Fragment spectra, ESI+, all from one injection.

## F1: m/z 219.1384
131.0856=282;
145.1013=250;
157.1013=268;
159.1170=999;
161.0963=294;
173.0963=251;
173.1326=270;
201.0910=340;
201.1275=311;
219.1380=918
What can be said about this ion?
Ion formula C14H19O2+; adduct and structure open. (p = 1.00). Elutes at 7.0 min.
Fragment ions: 219.1380 precursor; 201.1275 C14H17O+ (loss of H2O); 173.1326 C13H17+ (loss of CH2O2); 173.0963 C12H13O+ (loss of C2H6O); 161.0963 C11H13O+ (loss of C3H6O); 159.1170 C12H15+ (loss of C2H4O2); 157.1013 C12H13+ (loss of C2H6O2); 145.1013 C11H13+ (loss of C3H6O2); 131.0856 C10H11+ (loss of C4H8O2)

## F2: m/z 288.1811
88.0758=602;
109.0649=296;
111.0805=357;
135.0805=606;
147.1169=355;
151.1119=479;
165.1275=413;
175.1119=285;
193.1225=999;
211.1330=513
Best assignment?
Ion formula C14H26NO5+; adduct and structure open. (p = 1.00). Elutes at 7.1 min.
Fragment ions: 211.1330 C12H19O3+ (loss of C2H7NO2); 193.1225 C12H17O2+ (loss of C2H9NO3); 175.1119 C12H15O+ (loss of C2H11NO4); 165.1275 C11H17O+ (loss of C3H9NO4); 151.1119 C10H15O+ (loss of C4H11NO4); 147.1169 C11H15+ (loss of C3H11NO5); 135.0805 C9H11O+ (loss of C5H15NO4); 111.0805 C7H11O+ (loss of C7H15NO4); 109.0649 C7H9O+ (loss of C7H17NO4)

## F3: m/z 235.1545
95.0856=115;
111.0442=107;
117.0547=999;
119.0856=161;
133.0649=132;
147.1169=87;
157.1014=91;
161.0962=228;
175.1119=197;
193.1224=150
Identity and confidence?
Ion C11H23O5+, likely [M+H]+ of C11H22O5; structure open. (p = 0.95). Elutes at 7.1 min.
Fragment ions: 133.0649 C9H9O+ (loss of C2H14O4); 119.0856 C9H11+ (loss of C2H12O5); 117.0547 C5H9O3+ (loss of C6H14O2); 111.0442 C6H7O2+ (loss of C5H16O3); 95.0856 C7H11+ (loss of C4H12O5)

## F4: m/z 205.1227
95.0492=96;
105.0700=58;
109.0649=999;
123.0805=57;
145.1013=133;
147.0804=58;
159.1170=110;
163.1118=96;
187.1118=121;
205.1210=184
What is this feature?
Ion formula C13H17O2+; adduct and structure open. (p = 1.00). Elutes at 7.1 min.
Fragment ions: 205.1210 precursor; 187.1118 C13H15O+ (loss of H2O); 163.1118 C11H15O+ (loss of C2H2O); 159.1170 C12H15+ (loss of CH2O2); 147.0804 C10H11O+ (loss of C3H6O); 145.1013 C11H13+ (loss of C2H4O2); 109.0649 C7H9O+ (loss of C6H8O); 105.0700 C8H9+ (loss of C5H8O2); 95.0492 C6H7O+ (loss of C7H10O)

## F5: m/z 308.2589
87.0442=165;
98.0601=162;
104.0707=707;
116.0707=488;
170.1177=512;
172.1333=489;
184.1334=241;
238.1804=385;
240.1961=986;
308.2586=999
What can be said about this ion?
Ion formula C19H34NO2+; adduct and structure open. (p = 1.00). Elutes at 7.1 min.
Fragment ions: 308.2586 precursor; 240.1961 C14H26NO2+ (loss of C5H8); 238.1804 C14H24NO2+ (loss of C5H10); 184.1334 C10H18NO2+ (loss of C9H16); 172.1333 C9H18NO2+ (loss of C10H16); 170.1177 C9H16NO2+ (loss of C10H18); 116.0707 C5H10NO2+ (loss of C14H24); 104.0707 C4H10NO2+; 98.0601 C5H8NO+; 87.0442 C4H7O2+

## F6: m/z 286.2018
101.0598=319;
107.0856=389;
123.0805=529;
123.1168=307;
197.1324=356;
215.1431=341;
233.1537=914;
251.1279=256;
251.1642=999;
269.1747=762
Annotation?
Ion C15H28NO4+, likely [M+NH4]+ of C15H24O4; structure open. (p = 0.95). Elutes at 7.1 min.
Fragment ions: 269.1747 C15H25O4+ (loss of NH3); 251.1642 C15H23O3+ (loss of H2O + NH3); 233.1537 C15H21O2+ (loss of 2 H2O + NH3); 215.1431 C15H19O+ (loss of H9NO3); 197.1324 C15H17+ (loss of H11NO4); 123.1168 C9H15+ (loss of C6H13NO4); 107.0856 C8H11+ (loss of C7H17NO4); 101.0598 C5H9O2+ (loss of C10H19NO2)

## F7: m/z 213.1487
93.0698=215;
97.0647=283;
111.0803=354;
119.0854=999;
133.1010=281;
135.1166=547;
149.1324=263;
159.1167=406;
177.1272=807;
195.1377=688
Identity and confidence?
Ion formula C12H21O3+; adduct and structure open. (p = 1.00). Elutes at 7.2 min.
Fragment ions: 195.1377 C12H19O2+ (loss of H2O); 177.1272 C12H17O+ (loss of 2 H2O); 159.1167 C12H15+ (loss of 3 H2O); 149.1324 C11H17+ (loss of CH2O2 + H2O); 135.1166 C10H15+ (loss of C2H6O3); 119.0854 C9H11+ (loss of C3H10O3); 111.0803 C7H11O+ (loss of C5H10O2); 97.0647 C6H9O+ (loss of C6H12O2); 93.0698 C7H9+ (loss of C5H12O3)

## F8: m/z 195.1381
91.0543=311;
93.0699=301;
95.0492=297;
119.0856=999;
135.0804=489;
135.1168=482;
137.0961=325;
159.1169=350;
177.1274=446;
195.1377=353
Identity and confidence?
Ion formula C12H19O2+; adduct and structure open. (p = 1.00) Possibly an in-source product of F7. Elutes at 7.2 min.
Fragment ions: 195.1377 precursor; 177.1274 C12H17O+ (loss of H2O); 159.1169 C12H15+ (loss of 2 H2O); 137.0961 C9H13O+ (loss of C3H6O); 135.1168 C10H15+ (loss of C2H4O2); 135.0804 C9H11O+ (loss of C3H8O); 119.0856 C9H11+ (loss of C3H8O2); 95.0492 C6H7O+ (loss of C6H12O); 93.0699 C7H9+ (loss of C5H10O2); 91.0543 C7H7+ (loss of C5H12O2)

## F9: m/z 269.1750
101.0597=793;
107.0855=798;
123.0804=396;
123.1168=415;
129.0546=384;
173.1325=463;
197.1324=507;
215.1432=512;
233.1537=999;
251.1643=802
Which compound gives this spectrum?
Ion formula C15H25O4+; adduct and structure open. (p = 1.00). Elutes at 7.2 min.
Fragment ions: 251.1643 C15H23O3+ (loss of H2O); 233.1537 C15H21O2+ (loss of 2 H2O); 215.1432 C15H19O+ (loss of 3 H2O); 197.1324 C15H17+ (loss of H8O4); 173.1325 C13H17+ (loss of C2H8O4); 129.0546 C6H9O3+ (loss of C9H16O); 123.1168 C9H15+ (loss of C6H10O4); 107.0855 C8H11+ (loss of C7H14O4); 101.0597 C5H9O2+ (loss of C10H16O2)

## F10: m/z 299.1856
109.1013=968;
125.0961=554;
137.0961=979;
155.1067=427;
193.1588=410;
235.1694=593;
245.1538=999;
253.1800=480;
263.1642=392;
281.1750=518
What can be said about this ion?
Ion formula C16H27O5+; adduct and structure open. (p = 0.99). Elutes at 7.2 min.
Fragment ions: 281.1750 C16H25O4+ (loss of H2O); 263.1642 C16H23O3+ (loss of 2 H2O); 253.1800 C15H25O3+ (loss of CH2O2); 245.1538 C16H21O2+ (loss of 3 H2O); 235.1694 C15H23O2+ (loss of CH2O2 + H2O); 193.1588 C13H21O+ (loss of C3H6O4); 155.1067 C9H15O2+ (loss of C7H12O3); 137.0961 C9H13O+ (loss of C7H14O4); 125.0961 C8H13O+ (loss of C8H14O4); 109.1013 C8H13+ (loss of C8H14O5)

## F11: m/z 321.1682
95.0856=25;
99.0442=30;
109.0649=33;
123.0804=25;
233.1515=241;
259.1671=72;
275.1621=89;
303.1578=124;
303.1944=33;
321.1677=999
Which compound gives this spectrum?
Ion C16H26NaO5+, likely [M+Na]+ of C16H26O5; structure open. (p = 0.94). Elutes at 7.2 min.
Fragment ions: 321.1677 precursor; 303.1578 C16H24NaO4+ (loss of H2O); 275.1621 C15H24NaO3+ (loss of CH2O2); 259.1671 C15H24NaO2+ (loss of CH2O3); 233.1515 C13H22NaO2+ (loss of C3H4O3); 109.0649 C7H9O+; 99.0442 C5H7O2+; 95.0856 C7H11+
Structure candidates for C16H26O5 [M+Na]+, most likely first: 0.13 CC1CCC2(C)C(C)C(O)OC3OC4(C)CCC1C32OO4; 0.07 CC1CCC2C(C)C(O)OC3OC4(C)CCC1C32COO4; 0.03 CC1CCC2C(C)C(O)OC3OC4(C)CCCC1C32OO4; 0.77 not listed

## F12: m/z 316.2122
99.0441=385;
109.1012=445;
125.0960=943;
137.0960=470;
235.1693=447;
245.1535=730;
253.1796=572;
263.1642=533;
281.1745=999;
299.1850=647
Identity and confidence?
Ion formula C16H30NO5+; adduct and structure open. (p = 1.00). Elutes at 7.2 min.
Fragment ions: 299.1850 C16H27O5+ (loss of NH3); 281.1745 C16H25O4+ (loss of H2O + NH3); 263.1642 C16H23O3+ (loss of 2 H2O + NH3); 253.1796 C15H25O3+ (loss of CH5NO2); 245.1535 C16H21O2+ (loss of H9NO3); 235.1693 C15H23O2+ (loss of CH7NO3); 137.0960 C9H13O+ (loss of C7H17NO4); 125.0960 C8H13O+ (loss of C8H17NO4); 109.1012 C8H13+; 99.0441 C5H7O2+

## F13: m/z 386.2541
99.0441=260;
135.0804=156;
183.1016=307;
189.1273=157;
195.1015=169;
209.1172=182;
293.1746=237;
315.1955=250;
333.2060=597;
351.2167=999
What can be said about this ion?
Best ion formula, uncertain: C20H36NO6+. (p = 0.85). Elutes at 7.2 min.
Fragment ions: 351.2167 C20H31O5+ (loss of H2O + NH3); 333.2060 C20H29O4+ (loss of 2 H2O + NH3); 315.1955 C20H27O3+ (loss of H9NO3); 293.1746 C17H25O4+ (loss of C3H11NO2); 209.1172 C12H17O3+ (loss of C8H19NO3); 195.1015 C11H15O3+ (loss of C9H21NO3); 189.1273 C13H17O+ (loss of C7H19NO5); 183.1016 C10H15O3+; 135.0804 C9H11O+; 99.0441 C5H7O2+

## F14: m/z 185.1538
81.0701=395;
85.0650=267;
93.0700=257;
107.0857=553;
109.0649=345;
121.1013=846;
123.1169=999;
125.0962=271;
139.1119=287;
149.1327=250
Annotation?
Ion formula C11H21O2+; adduct and structure open. (p = 1.00). Elutes at 7.3 min.
Fragment ions: 149.1327 C11H17+ (loss of 2 H2O); 139.1119 C9H15O+ (loss of C2H6O); 125.0962 C8H13O+ (loss of C3H8O); 123.1169 C9H15+ (loss of C2H6O2); 107.0857 C8H11+ (loss of C3H10O2); 93.0700 C7H9+ (loss of C4H12O2); 85.0650 C5H9O+ (loss of C6H12O); 81.0701 C6H9+ (loss of C5H12O2)

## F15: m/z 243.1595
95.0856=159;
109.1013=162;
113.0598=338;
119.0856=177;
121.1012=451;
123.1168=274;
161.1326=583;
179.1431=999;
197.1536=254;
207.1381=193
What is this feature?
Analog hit: Dodecanedioic acid | O=C(O)CCCCCCCCCCC(=O)O | [M+H]+ | delta +12.0000 | +C. Likely C13H22O4, observed as [M+H]+. The scaffold is a hypothesis. Elutes at 7.3 min.
Fragment ions: 207.1381 C13H19O2+ (loss of 2 H2O); 197.1536 C12H21O2+ (loss of CH2O2); 179.1431 C12H19O+ (loss of CH2O2 + H2O); 161.1326 C12H17+ (loss of CH6O4); 123.1168 C9H15+ (loss of C4H8O4); 119.0856 C9H11+ (loss of C4H12O4); 113.0598 C6H9O2+ (loss of C7H14O2); 109.1013 C8H13+ (loss of C5H10O4); 95.0856 C7H11+ (loss of C6H12O4)

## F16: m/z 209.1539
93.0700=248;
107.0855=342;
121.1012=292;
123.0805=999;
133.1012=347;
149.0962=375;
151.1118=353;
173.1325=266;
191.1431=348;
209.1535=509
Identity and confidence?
Ion formula C13H21O2+; adduct and structure open. (p = 1.00). Elutes at 7.3 min.
Fragment ions: 209.1535 precursor; 191.1431 C13H19O+ (loss of H2O); 173.1325 C13H17+ (loss of 2 H2O); 151.1118 C10H15O+ (loss of C3H6O); 149.0962 C10H13O+ (loss of C3H8O); 107.0855 C8H11+ (loss of C5H10O2); 93.0700 C7H9+ (loss of C6H12O2)

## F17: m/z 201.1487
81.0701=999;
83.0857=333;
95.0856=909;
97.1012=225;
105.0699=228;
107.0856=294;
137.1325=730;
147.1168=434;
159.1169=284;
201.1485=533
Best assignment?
Level 3: related to the [M+H-H2O]+ ion of Brassylic acid, O=C(O)CCCCCCCCCCCC(=O)O, with -C2H2 (-26.0157 Da). That gives C11H21O3+. The formula is firmer than the structure. Elutes at 7.4 min.
Fragment ions: 201.1485 precursor; 147.1168 C11H15+ (loss of 3 H2O); 137.1325 C10H17+ (loss of CH2O2 + H2O); 107.0856 C8H11+ (loss of C3H10O3); 105.0699 C8H9+ (loss of C3H12O3); 97.1012 C7H13+ (loss of C4H8O3); 95.0856 C7H11+ (loss of C4H10O3); 83.0857 C6H11+ (loss of C5H10O3); 81.0701 C6H9+ (loss of C5H12O3)

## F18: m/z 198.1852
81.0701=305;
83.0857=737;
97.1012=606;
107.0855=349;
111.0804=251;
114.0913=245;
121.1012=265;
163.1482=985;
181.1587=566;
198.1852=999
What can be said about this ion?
Ion formula C12H24NO+; adduct and structure open. (p = 1.00). Elutes at 7.4 min.
Fragment ions: 198.1852 precursor; 181.1587 C12H21O+ (loss of NH3); 163.1482 C12H19+ (loss of H2O + NH3); 114.0913 C6H12NO+ (loss of C6H12); 111.0804 C7H11O+ (loss of C5H13N); 107.0855 C8H11+ (loss of C4H13NO); 97.1012 C7H13+ (loss of C5H11NO); 83.0857 C6H11+ (loss of C6H13NO); 81.0701 C6H9+ (loss of C6H15NO)

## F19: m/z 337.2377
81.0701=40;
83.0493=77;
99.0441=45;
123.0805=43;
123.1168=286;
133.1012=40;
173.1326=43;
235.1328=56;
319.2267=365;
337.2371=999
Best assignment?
Ion formula C20H33O4+; adduct and structure open. (p = 0.98). Elutes at 7.5 min.
Fragment ions: 337.2371 precursor; 319.2267 C20H31O3+ (loss of H2O); 235.1328 C14H19O3+ (loss of C6H14O); 173.1326 C13H17+ (loss of C7H16O4); 123.1168 C9H15+; 99.0441 C5H7O2+; 83.0493 C5H7O+; 81.0701 C6H9+

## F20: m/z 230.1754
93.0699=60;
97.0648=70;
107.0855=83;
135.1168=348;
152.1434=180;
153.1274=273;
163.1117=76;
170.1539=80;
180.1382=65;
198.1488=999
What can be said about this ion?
Ion C12H24NO3+, likely [M+H]+ of C12H23NO3; structure open. (p = 1.00). Elutes at 7.5 min.
Fragment ions: 198.1488 C11H20NO2+ (loss of CH4O); 180.1382 C11H18NO+ (loss of CH6O2); 170.1539 C10H20NO+ (loss of C2H4O2); 163.1117 C11H15O+ (loss of CH9NO2); 153.1274 C10H17O+ (loss of C2H7NO2); 152.1434 C10H18N+ (loss of C2H6O3); 135.1168 C10H15+ (loss of C2H9NO3); 107.0855 C8H11+ (loss of C4H13NO3); 97.0648 C6H9O+ (loss of C6H15NO2); 93.0699 C7H9+ (loss of C5H15NO3)

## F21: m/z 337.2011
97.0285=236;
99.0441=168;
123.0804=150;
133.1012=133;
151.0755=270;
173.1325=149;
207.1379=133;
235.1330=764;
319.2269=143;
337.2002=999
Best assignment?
Ion formula C19H29O5+; adduct and structure open. (p = 1.00). Elutes at 7.5 min.
Fragment ions: 337.2002 precursor; 235.1330 C14H19O3+ (loss of C5H10O2); 207.1379 C13H19O2+ (loss of C6H10O3); 173.1325 C13H17+ (loss of C6H12O5); 151.0755 C9H11O2+ (loss of C10H18O3); 99.0441 C5H7O2+; 97.0285 C5H5O2+

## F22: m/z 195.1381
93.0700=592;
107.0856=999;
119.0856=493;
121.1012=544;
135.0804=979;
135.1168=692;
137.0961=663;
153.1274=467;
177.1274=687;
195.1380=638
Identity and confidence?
Ion formula C12H19O2+; adduct and structure open. (p = 1.00). Elutes at 7.5 min.
Fragment ions: 195.1380 precursor; 177.1274 C12H17O+ (loss of H2O); 153.1274 C10H17O+ (loss of C2H2O); 137.0961 C9H13O+ (loss of C3H6O); 135.1168 C10H15+ (loss of C2H4O2); 135.0804 C9H11O+ (loss of C3H8O); 119.0856 C9H11+ (loss of C3H8O2); 107.0856 C8H11+ (loss of C4H8O2); 93.0700 C7H9+ (loss of C5H10O2)

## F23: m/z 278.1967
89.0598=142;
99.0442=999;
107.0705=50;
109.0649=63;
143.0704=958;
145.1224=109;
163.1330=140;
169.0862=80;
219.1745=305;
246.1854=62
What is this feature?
Ion C13H28NO5+, likely [M+NH4]+ of C13H24O5; structure open. (p = 0.95). Elutes at 7.6 min.
Fragment ions: 163.1330 C8H19O3+ (loss of C5H9NO2); 145.1224 C8H17O2+ (loss of C5H11NO3); 143.0704 C7H11O3+ (loss of C6H17NO2); 109.0649 C7H9O+ (loss of C6H19NO4); 107.0705 C4H11O3+ (loss of C9H17NO2); 99.0442 C5H7O2+ (loss of C8H21NO3); 89.0598 C4H9O2+ (loss of C9H19NO3)
Structure candidates for C13H24O5 [M+NH4]+, most likely first: 0.40 2-(2-butoxyethoxy)ethyl 4-oxopentanoate, CCCCOCCOCCOC(=O)CCC(C)=O; 0.60 not listed

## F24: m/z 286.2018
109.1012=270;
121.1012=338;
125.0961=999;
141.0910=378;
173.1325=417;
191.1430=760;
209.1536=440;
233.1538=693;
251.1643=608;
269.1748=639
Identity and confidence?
Ion C15H28NO4+, likely [M+NH4]+ of C15H24O4; structure open. (p = 0.99). Elutes at 7.6 min.
Fragment ions: 269.1748 C15H25O4+ (loss of NH3); 251.1643 C15H23O3+ (loss of H2O + NH3); 233.1538 C15H21O2+ (loss of 2 H2O + NH3); 209.1536 C13H21O2+ (loss of C2H7NO2); 191.1430 C13H19O+ (loss of C2H9NO3); 173.1325 C13H17+ (loss of C2H11NO4); 141.0910 C8H13O2+ (loss of C7H15NO2); 125.0961 C8H13O+ (loss of C7H15NO3); 109.1012 C8H13+ (loss of C7H15NO4)

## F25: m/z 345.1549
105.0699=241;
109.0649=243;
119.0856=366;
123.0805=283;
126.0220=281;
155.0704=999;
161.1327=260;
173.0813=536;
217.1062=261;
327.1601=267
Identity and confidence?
Ion formula C16H25O8+; adduct and structure open. (p = 0.90). Elutes at 7.6 min.
Fragment ions: 217.1062 C10H17O5+ (loss of C6H8O3); 173.0813 C8H13O4+ (loss of C8H12O4); 161.1327 C12H17+ (loss of C4H8O8); 155.0704 C8H11O3+ (loss of C8H14O5); 119.0856 C9H11+; 109.0649 C7H9O+; 105.0699 C8H9+

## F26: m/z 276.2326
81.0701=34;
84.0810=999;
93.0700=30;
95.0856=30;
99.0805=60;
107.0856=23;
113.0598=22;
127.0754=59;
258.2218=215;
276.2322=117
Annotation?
Ion formula C18H30NO+; adduct and structure open. (p = 0.99). Elutes at 7.6 min.
Fragment ions: 276.2322 precursor; 258.2218 C18H28N+ (loss of H2O); 99.0805 C6H11O+ (loss of C12H19N); 84.0810 C5H10N+ (loss of C13H20O)

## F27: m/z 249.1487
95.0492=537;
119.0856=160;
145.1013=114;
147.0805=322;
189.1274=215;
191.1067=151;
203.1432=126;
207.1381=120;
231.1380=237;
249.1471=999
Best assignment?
No annotation. Elutes at 7.6 min.

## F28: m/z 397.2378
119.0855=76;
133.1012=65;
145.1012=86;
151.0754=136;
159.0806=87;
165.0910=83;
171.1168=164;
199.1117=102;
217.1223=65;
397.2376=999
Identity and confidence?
Ion formula C25H33O4+; adduct and structure open. (p = 1.00). Elutes at 7.6 min.
Fragment ions: 397.2376 precursor; 217.1223 C14H17O2+ (loss of C11H16O2); 199.1117 C14H15O+ (loss of C11H18O3); 171.1168 C13H15+; 165.0910 C10H13O2+; 159.0806 C11H11O+; 151.0754 C9H11O2+; 145.1012 C11H13+; 119.0855 C9H11+

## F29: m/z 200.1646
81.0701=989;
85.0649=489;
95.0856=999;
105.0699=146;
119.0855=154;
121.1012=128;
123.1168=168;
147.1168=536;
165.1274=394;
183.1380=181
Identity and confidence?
Ion formula C11H22NO2+; adduct and structure open. (p = 0.96). Elutes at 7.7 min.
Fragment ions: 183.1380 C11H19O2+ (loss of NH3); 165.1274 C11H17O+ (loss of H2O + NH3); 147.1168 C11H15+ (loss of 2 H2O + NH3); 123.1168 C9H15+ (loss of C2H7NO2); 119.0855 C9H11+ (loss of C2H11NO2); 105.0699 C8H9+ (loss of C3H13NO2); 95.0856 C7H11+ (loss of C4H11NO2); 85.0649 C5H9O+ (loss of C6H13NO); 81.0701 C6H9+ (loss of C5H13NO2)

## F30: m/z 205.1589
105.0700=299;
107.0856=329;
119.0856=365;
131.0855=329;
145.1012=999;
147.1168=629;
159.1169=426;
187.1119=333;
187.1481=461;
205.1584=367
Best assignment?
Ion formula C14H21O+; adduct and structure open. (p = 1.00). Elutes at 7.7 min.
Fragment ions: 205.1584 precursor; 187.1481 C14H19+ (loss of H2O); 159.1169 C12H15+ (loss of C2H6O); 147.1168 C11H15+ (loss of C3H6O); 145.1012 C11H13+ (loss of C3H8O); 131.0855 C10H11+ (loss of C4H10O); 119.0856 C9H11+ (loss of C5H10O); 107.0856 C8H11+ (loss of C6H10O); 105.0700 C8H9+ (loss of C6H12O)

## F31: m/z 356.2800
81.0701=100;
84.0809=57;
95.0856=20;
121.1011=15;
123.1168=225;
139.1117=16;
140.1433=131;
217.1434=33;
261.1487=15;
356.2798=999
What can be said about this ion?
Ion C20H38NO4+, likely [M+H]+ of C20H37NO4; structure open. (p = 0.98). Elutes at 7.7 min.
Fragment ions: 356.2798 precursor; 217.1434 C11H21O4+ (loss of C9H17N); 140.1433 C9H18N+; 139.1117 C9H15O+; 123.1168 C9H15+; 95.0856 C7H11+; 84.0809 C5H10N+; 81.0701 C6H9+
Structure candidates for C20H37NO4 [M+H]+, most likely first: 0.20 COC(=O)CCCCCCCCC(=O)OC1CC(C)(C)NC(C)(C)C1 (in silico); 0.80 not listed

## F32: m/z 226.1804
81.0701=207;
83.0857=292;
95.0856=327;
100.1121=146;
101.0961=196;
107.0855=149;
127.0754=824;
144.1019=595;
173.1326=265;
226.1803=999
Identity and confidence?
Ion formula C13H24NO2+; adduct and structure open. (p = 1.00). Elutes at 7.7 min.
Fragment ions: 226.1803 precursor; 173.1326 C13H17+ (loss of 2 H2O + NH3); 144.1019 C7H14NO2+ (loss of C6H10); 127.0754 C7H11O2+ (loss of C6H13N); 107.0855 C8H11+ (loss of C5H13NO2); 101.0961 C6H13O+ (loss of C7H11NO); 100.1121 C6H14N+ (loss of C7H10O2); 95.0856 C7H11+ (loss of C6H13NO2); 83.0857 C6H11+ (loss of C7H13NO2); 81.0701 C6H9+ (loss of C7H15NO2)

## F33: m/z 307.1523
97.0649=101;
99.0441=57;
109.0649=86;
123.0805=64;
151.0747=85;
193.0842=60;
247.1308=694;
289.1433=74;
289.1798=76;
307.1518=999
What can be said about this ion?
Ion C15H24NaO5+, likely [M+Na]+ of C15H24O5; structure open. (p = 0.97). Elutes at 7.7 min.
Fragment ions: 307.1518 precursor; 247.1308 C13H20NaO3+ (loss of C2H4O2); 193.0842 C9H14NaO3+ (loss of C6H10O2); 151.0747 C9H11O2+ (loss of C6H13NaO3); 109.0649 C7H9O+ (loss of C8H15NaO4); 99.0441 C5H7O2+; 97.0649 C6H9O+

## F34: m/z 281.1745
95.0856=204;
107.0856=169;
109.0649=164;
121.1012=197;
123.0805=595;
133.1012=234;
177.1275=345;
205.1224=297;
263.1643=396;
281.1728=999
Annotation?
No annotation. Elutes at 7.8 min.

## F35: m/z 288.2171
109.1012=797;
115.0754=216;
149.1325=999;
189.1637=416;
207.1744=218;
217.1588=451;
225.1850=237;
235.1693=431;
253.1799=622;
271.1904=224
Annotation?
Ion C15H30NO4+, likely [M+NH4]+ of C15H26O4; structure open. (p = 0.98). Elutes at 7.8 min.
Fragment ions: 271.1904 C15H27O4+ (loss of NH3); 253.1799 C15H25O3+ (loss of H2O + NH3); 235.1693 C15H23O2+ (loss of 2 H2O + NH3); 225.1850 C14H25O2+ (loss of CH5NO2); 217.1588 C15H21O+ (loss of H9NO3); 207.1744 C14H23O+ (loss of CH7NO3); 189.1637 C14H21+ (loss of CH9NO4); 149.1325 C11H17+ (loss of C4H13NO4); 115.0754 C6H11O2+ (loss of C9H19NO2); 109.1012 C8H13+ (loss of C7H17NO4)

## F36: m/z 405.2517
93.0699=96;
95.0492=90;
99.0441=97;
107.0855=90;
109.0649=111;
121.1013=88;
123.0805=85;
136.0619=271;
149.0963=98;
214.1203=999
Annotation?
Ion formula C24H34N2NaO2+; adduct and structure open. (p = 0.96). Elutes at 7.9 min.
Fragment ions: 214.1203 C12H17NNaO+ (loss of C12H17NO); 149.0963 C10H13O+; 109.0649 C7H9O+; 107.0855 C8H11+; 99.0441 C5H7O2+; 95.0492 C6H7O+; 93.0699 C7H9+

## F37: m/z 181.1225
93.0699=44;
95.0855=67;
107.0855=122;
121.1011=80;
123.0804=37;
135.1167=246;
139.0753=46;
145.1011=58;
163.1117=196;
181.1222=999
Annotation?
C11H16O2, seen as [M+H]+. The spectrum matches Dihydroactinidiolide, CC1(C)CCCC2(C)OC(=O)C=C12 (MSI level 2). Elutes at 7.9 min.
Fragment ions: 181.1222 precursor; 163.1117 C11H15O+ (loss of H2O); 145.1011 C11H13+ (loss of 2 H2O); 139.0753 C8H11O2+ (loss of C3H6); 135.1167 C10H15+ (loss of CH2O2); 107.0855 C8H11+ (loss of C3H6O2); 95.0855 C7H11+ (loss of C4H6O2); 93.0699 C7H9+ (loss of C4H8O2)

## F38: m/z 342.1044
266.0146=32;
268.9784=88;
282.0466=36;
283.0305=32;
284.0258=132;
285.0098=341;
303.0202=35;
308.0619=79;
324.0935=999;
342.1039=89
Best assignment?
Not annotated. Elutes at 7.9 min.

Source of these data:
Source given for the study: environmental samples
Acquired on: Q Exactive
Preparation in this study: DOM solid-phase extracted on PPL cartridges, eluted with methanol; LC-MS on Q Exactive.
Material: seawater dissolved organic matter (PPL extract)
Extract: PPL solid-phase extraction, methanol
Setting: water depth 2 m
Project: DOM - Patagonia Fjord
